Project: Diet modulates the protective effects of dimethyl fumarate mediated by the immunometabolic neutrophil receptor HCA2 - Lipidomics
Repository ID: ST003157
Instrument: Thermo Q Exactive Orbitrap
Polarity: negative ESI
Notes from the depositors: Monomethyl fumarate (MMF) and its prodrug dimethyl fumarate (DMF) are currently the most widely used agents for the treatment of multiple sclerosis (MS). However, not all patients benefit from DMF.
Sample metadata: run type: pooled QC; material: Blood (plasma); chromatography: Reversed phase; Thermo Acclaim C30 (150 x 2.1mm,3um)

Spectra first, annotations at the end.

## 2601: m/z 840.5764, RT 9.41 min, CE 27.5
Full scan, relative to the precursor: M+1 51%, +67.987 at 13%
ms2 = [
    (303.233,1000,"C20H31O2-"),
    (269.250,375,"C17H33O2-"),
    (91.975,253),
    (291.233,106,"C19H31O2-"),
    (259.244,88,"C19H31-"),
    (168.044,85,"C4H11NO4P-"),
    (780.567,76),
    (736.744,73),
    (171.200,71),
    (261.824,69),
    (464.832,66),
    (738.370,66),
    (225.273,63),
    (440.365,62),
    (272.267,54),
    (60.064,49)
]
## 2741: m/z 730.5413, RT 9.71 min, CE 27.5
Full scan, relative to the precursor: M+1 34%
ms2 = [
    (267.233,1000,"C17H31O2-"),
    (91.976,501),
    (281.249,493,"C18H33O2-"),
    (255.233,398,"C16H31O2-"),
    (241.219,237,"C15H29O2-"),
    (469.805,189),
    (645.185,151),
    (176.938,133),
    (51.899,104)
]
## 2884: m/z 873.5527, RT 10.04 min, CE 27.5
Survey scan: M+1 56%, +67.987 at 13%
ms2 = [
    (91.977,1000),
    (291.233,766,"C19H31O2-"),
    (873.550,431,"C46H82O13P- precursor"),
    (241.013,426,"C6H10O8P-"),
    (283.263,363,"C18H35O2-"),
    (269.250,362,"C17H33O2-"),
    (419.260,335),
    (305.248,324,"C20H33O2-"),
    (581.304,259),
    (817.282,258),
    (470.003,256),
    (668.069,240),
    (348.309,236),
    (757.316,222),
    (65.903,193),
    (62.049,167)
]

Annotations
2601 (840.5764): Likely formula C45H82NO8P ([M+HCOO]-, ion C46H83NO10P-). Class: Glycerophospholipids.
2741 (730.5413): Likely formula C40H78NO8P ([M-H]-, ion C40H77NO8P-). Class: Glycerophospholipids. (p = 0.91)
2884 (873.5527): Lipid: PI 37:3 (C46H83O13P, [M-H]-).
